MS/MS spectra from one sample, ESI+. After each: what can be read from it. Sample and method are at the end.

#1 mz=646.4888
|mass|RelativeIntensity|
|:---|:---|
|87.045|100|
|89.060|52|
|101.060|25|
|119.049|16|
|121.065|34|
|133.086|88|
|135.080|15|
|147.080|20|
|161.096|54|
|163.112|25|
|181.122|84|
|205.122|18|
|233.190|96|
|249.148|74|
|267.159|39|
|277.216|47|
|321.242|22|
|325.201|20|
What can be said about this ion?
Ion C35H68NO9+, likely [M+NH4]+ of C35H64O9; structure open. tR 11.1 min.
Peak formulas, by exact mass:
- 325.201 C18H29O5+
- 321.242 C20H33O3+
- 277.216 C18H29O2+
- 267.159 C15H23O4+
- 249.148 C15H21O3+
- 233.190 C16H25O+
- 205.122 C13H17O2+
- 181.122 C11H17O2+
- 163.112 C11H15O+
- 161.096 C11H13O+
- 147.080 C10H11O+
- 135.080 C9H11O+
- 121.065 C8H9O+
- 119.049 C8H7O+
- 101.060 C5H9O2+
- 87.045 C4H7O2+

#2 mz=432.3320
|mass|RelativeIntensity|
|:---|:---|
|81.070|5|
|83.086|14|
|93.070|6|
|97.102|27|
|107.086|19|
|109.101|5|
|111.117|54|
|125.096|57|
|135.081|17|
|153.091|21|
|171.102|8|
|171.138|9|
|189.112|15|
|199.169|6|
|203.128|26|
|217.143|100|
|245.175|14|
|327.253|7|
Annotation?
Composition C23H46NO6+; not identified further. Likely class: Fatty Acyls. tR 11.1 min.
Peak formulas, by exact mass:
- 327.253 C19H35O4+
- 245.175 C13H25O4+
- 217.143 C11H21O4+
- 203.128 C10H19O4+
- 199.169 C12H23O2+
- 189.112 C9H17O4+
- 171.138 C10H19O2+
- 171.102 C9H15O3+
- 153.091 C9H13O2+
- 135.081 C9H11O+
- 125.096 C8H13O+
- 111.117 C8H15+
- 109.101 C8H13+
- 107.086 C8H11+
- 97.102 C7H13+
- 93.070 C7H9+
- 83.086 C6H11+
- 81.070 C6H9+

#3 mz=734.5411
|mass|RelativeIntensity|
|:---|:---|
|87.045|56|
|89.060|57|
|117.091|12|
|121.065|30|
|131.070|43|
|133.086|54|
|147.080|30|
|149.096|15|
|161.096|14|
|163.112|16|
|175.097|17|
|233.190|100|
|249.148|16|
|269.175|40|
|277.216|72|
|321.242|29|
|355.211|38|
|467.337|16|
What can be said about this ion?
Ion C39H76NO11+, likely [M+NH4]+ of C39H72O11; structure open. tR 11.1 min.
Peak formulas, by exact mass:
- 355.211 C19H31O6+
- 321.242 C20H33O3+
- 277.216 C18H29O2+
- 269.175 C15H25O4+
- 249.148 C15H21O3+
- 233.190 C16H25O+
- 175.097 C8H15O4+
- 163.112 C11H15O+
- 161.096 C11H13O+
- 149.096 C10H13O+
- 147.080 C10H11O+
- 131.070 C6H11O3+
- 121.065 C8H9O+
- 117.091 C6H13O2+
- 87.045 C4H7O2+

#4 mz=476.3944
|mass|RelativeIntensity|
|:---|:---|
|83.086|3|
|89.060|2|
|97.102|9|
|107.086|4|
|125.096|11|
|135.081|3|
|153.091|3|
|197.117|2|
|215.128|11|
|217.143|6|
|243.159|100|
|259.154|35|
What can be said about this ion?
Tentative composition C26H54NO6+. tR 11.7 min.
Peak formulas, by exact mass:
- 259.154 C13H23O5+
- 243.159 C13H23O4+
- 217.143 C11H21O4+
- 215.128 C11H19O4+
- 125.096 C8H13O+
- 107.086 C8H11+
- 97.102 C7H13+

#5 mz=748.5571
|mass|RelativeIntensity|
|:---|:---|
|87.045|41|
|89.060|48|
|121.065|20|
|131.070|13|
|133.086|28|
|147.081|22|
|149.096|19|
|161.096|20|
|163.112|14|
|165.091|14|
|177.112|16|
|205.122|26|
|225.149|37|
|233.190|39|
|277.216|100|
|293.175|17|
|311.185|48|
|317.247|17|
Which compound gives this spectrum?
Tentative composition C40H78NO11+. tR 11.2 min.
Peak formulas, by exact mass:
- 311.185 C17H27O5+
- 293.175 C17H25O4+
- 277.216 C18H29O2+
- 233.190 C16H25O+
- 225.149 C13H21O3+
- 205.122 C13H17O2+
- 165.091 C10H13O2+
- 163.112 C11H15O+
- 161.096 C11H13O+
- 149.096 C10H13O+
- 147.081 C10H11O+
- 131.070 C6H11O3+
- 121.065 C8H9O+
- 87.045 C4H7O2+

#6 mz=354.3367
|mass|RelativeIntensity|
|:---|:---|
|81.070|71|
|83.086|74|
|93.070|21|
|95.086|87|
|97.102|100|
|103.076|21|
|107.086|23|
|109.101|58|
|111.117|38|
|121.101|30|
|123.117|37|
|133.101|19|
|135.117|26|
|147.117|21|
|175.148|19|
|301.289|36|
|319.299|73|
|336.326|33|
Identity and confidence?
Composition C22H44NO2+; not identified further. tR 11.3 min.
Peak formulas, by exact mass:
- 336.326 C22H42NO+
- 319.299 C22H39O+
- 175.148 C13H19+
- 147.117 C11H15+
- 135.117 C10H15+
- 133.101 C10H13+
- 123.117 C9H15+
- 121.101 C9H13+
- 111.117 C8H15+
- 109.101 C8H13+
- 107.086 C8H11+
- 103.076 C5H11O2+
- 97.102 C7H13+
- 95.086 C7H11+
- 93.070 C7H9+
- 83.086 C6H11+
- 81.070 C6H9+

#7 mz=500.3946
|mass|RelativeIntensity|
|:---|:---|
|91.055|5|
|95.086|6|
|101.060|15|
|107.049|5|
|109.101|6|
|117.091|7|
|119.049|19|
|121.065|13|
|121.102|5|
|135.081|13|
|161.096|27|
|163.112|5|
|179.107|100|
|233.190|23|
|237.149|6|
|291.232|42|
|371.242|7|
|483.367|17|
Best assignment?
Ion C28H54NO6+, likely [M+NH4]+ of C28H50O6; structure open. tR 11.1 min.
Peak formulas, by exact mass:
- 371.242 C20H35O6+
- 237.149 C14H21O3+
- 233.190 C16H25O+
- 179.107 C11H15O2+
- 163.112 C11H15O+
- 161.096 C11H13O+
- 135.081 C9H11O+
- 121.102 C9H13+
- 121.065 C8H9O+
- 119.049 C8H7O+
- 117.091 C6H13O2+
- 109.101 C8H13+
- 107.049 C7H7O+
- 101.060 C5H9O2+
- 95.086 C7H11+
- 91.055 C7H7+

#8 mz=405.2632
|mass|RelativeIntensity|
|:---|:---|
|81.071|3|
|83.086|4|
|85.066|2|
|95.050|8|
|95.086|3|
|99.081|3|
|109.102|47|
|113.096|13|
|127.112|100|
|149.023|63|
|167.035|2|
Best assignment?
Ion C24H37O5+, likely [M+H]+ of C24H36O5; structure open. Likely class: Benzene and substituted derivatives. tR 11.0 min.
Peak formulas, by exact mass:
- 149.023 C8H5O3+
- 127.112 C8H15O+
- 113.096 C7H13O+
- 109.102 C8H13+
- 95.050 C6H7O+
- 83.086 C6H11+

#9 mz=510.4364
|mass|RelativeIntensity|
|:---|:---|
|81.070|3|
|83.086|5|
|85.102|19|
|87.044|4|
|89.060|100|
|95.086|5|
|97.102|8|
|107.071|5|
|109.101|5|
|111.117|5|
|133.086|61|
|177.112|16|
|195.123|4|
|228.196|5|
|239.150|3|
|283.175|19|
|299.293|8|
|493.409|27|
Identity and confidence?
Ion C27H60NO7+, likely [M+NH4]+ of C27H56O7; structure open. Likely class: Organooxygen compounds. tR 11.6 min.
Ranked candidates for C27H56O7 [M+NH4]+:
- CCCCCCCCCCCCCCCOCCOCCOCCOCCOCCOCCO 0.50
- other 0.50
Peak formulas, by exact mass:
- 493.409 C27H57O7+
- 283.175 C12H27O7+
- 228.196 C13H26NO2+
- 111.117 C8H15+
- 109.101 C8H13+
- 107.071 C4H11O3+
- 97.102 C7H13+
- 95.086 C7H11+
- 85.102 C6H13+
- 83.086 C6H11+

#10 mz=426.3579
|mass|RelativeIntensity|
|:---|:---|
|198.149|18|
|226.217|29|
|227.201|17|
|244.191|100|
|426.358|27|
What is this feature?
Composition C25H48NO4+; not identified further. tR 11.5 min.
Peak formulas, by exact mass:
- 426.358 precursor
- 244.191 C13H26NO3+
- 227.201 C14H27O2+
- 226.217 C14H28NO+
- 198.149 C11H20NO2+

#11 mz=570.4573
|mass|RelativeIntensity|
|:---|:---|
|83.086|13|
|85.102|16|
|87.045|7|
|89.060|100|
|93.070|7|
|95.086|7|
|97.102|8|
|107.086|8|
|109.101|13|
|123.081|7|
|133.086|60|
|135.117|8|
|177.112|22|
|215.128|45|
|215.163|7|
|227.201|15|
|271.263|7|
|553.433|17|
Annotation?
Ion C29H64NO9+, likely [M+NH4]+ of C29H60O9; structure open. Likely class: Organooxygen compounds. tR 11.1 min.
Ranked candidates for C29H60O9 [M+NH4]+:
- CCCCCCCCCCCCCOCCOCCOCCOCCOCCOCCOCCOCCO 0.30
- CC(C)CCCCCCCCCCOCCOCCOCCOCCOCCOCCOCCOCCO 0.07
- other 0.63
Peak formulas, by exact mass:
- 553.433 C29H61O9+
- 271.263 C17H35O2+
- 227.201 C14H27O2+
- 215.128 C11H19O4+
- 177.112 C8H17O4+
- 135.117 C10H15+
- 133.086 C6H13O3+
- 123.081 C8H11O+
- 109.101 C8H13+
- 107.086 C8H11+
- 97.102 C7H13+
- 95.086 C7H11+
- 93.070 C7H9+
- 89.060 C4H9O2+
- 87.045 C4H7O2+
- 85.102 C6H13+
- 83.086 C6H11+

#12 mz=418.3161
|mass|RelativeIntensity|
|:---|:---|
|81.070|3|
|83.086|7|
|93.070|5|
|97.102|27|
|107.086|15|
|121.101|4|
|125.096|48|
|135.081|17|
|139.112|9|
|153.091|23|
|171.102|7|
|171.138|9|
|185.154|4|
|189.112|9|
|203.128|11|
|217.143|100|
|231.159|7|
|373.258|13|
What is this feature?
Composition C22H44NO6+; not identified further. Likely class: Fatty Acyls. tR 11.0 min.
Peak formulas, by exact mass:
- 373.258 C20H37O6+
- 231.159 C12H23O4+
- 217.143 C11H21O4+
- 203.128 C10H19O4+
- 189.112 C9H17O4+
- 171.138 C10H19O2+
- 171.102 C9H15O3+
- 153.091 C9H13O2+
- 139.112 C9H15O+
- 135.081 C9H11O+
- 125.096 C8H13O+
- 107.086 C8H11+
- 97.102 C7H13+
- 93.070 C7H9+
- 83.086 C6H11+

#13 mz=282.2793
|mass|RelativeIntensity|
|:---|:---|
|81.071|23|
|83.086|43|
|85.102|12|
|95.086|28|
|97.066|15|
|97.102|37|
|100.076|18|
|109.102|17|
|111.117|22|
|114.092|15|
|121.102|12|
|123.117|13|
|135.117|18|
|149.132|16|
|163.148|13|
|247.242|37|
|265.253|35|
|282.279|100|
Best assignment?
Lipid FA 18:1 amide (C18H35NO, [M+H]+), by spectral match. Class: fatty acid amide. tR 11.2 min.
Peak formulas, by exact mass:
- 282.279 precursor
- 265.253 C18H33O+
- 247.242 C18H31+
- 149.132 C11H17+
- 135.117 C10H15+
- 123.117 C9H15+
- 121.102 C9H13+
- 114.092 C6H12NO+
- 111.117 C8H15+
- 109.102 C8H13+
- 100.076 C5H10NO+
- 97.102 C7H13+
- 97.066 C6H9O+
- 95.086 C7H11+
- 85.102 C6H13+
- 83.086 C6H11+
- 81.071 C6H9+

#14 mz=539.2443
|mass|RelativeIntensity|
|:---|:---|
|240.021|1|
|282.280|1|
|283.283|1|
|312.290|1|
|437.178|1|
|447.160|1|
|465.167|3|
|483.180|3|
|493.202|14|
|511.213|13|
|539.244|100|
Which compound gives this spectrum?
Not annotated. tR 11.5 min.

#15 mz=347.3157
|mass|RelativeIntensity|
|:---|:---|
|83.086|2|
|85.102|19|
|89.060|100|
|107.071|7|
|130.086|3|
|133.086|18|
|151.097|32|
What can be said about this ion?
Composition C20H43O4+; not identified further. Likely class: Organooxygen compounds. tR 11.3 min.
Peak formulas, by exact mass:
- 151.097 C6H15O4+
- 107.071 C4H11O3+
- 85.102 C6H13+

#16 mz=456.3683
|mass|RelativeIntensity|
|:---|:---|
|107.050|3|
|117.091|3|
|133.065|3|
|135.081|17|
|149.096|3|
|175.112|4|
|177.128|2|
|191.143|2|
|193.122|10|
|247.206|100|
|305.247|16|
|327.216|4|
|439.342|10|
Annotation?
Composition C26H50NO5+; not identified further. Likely class: Benzene and substituted derivatives. tR 11.1 min.
Peak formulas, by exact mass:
- 439.342 C26H47O5+
- 247.206 C17H27O+
- 193.122 C12H17O2+
- 135.081 C9H11O+

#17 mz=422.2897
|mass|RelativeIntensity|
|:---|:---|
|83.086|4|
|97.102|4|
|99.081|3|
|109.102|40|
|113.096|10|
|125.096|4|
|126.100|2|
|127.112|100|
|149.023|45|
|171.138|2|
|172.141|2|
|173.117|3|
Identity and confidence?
Tentative composition C24H40NO5+. tR 11.0 min.
Peak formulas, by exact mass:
- 149.023 C8H5O3+
- 127.112 C8H15O+
- 125.096 C8H13O+
- 113.096 C7H13O+
- 109.102 C8H13+
- 83.086 C6H11+

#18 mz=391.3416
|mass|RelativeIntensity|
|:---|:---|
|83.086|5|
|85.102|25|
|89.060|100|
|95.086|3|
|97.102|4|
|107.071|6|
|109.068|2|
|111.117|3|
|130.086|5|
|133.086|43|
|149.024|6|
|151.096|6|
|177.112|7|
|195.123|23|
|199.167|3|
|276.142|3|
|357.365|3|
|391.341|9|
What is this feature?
Composition C22H47O5+; not identified further. Likely class: Organooxygen compounds. tR 11.3 min.
Peak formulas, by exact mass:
- 391.341 precursor
- 195.123 C8H19O5+
- 151.096 C6H15O4+
- 107.071 C4H11O3+
- 85.102 C6H13+
- 83.086 C6H11+

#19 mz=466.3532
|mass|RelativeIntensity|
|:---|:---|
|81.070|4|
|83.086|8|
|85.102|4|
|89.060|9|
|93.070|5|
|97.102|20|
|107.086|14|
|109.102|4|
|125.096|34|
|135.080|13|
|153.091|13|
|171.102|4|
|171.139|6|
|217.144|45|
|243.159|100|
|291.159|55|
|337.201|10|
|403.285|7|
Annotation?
Ion C27H48NO5+, likely [M+NH4]+ of C27H44O5; structure open. tR 11.4 min.
Ranked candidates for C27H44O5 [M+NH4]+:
- CCOC(=O)CCCCCCCC(=O)OCCOc1ccc(C(C)(C)CC(C)(C)C)cc1 (in silico) 0.10
- other 0.90
Peak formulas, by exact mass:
- 403.285 C25H39O4+
- 337.201 C19H29O5+
- 243.159 C13H23O4+
- 217.144 C11H21O4+
- 171.139 C10H19O2+
- 171.102 C9H15O3+
- 153.091 C9H13O2+
- 135.080 C9H11O+
- 125.096 C8H13O+
- 109.102 C8H13+
- 107.086 C8H11+
- 97.102 C7H13+
- 93.070 C7H9+
- 83.086 C6H11+

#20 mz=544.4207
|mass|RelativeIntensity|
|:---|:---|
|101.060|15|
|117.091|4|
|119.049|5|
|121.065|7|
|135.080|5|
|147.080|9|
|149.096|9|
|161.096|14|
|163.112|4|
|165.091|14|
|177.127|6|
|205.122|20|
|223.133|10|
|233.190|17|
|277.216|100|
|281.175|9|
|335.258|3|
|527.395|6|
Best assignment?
Composition C30H58NO7+; not identified further. tR 11.0 min.
Peak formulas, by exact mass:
- 527.395 C30H55O7+
- 281.175 C16H25O4+
- 277.216 C18H29O2+
- 233.190 C16H25O+
- 223.133 C13H19O3+
- 205.122 C13H17O2+
- 177.127 C12H17O+
- 165.091 C10H13O2+
- 161.096 C11H13O+
- 149.096 C10H13O+
- 147.080 C10H11O+
- 135.080 C9H11O+
- 121.065 C8H9O+
- 119.049 C8H7O+
- 101.060 C5H9O2+

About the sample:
MS platform: Q Exactive
Run type: blank
Method: acidic mobile phase
Dataset: 2D-DOM I
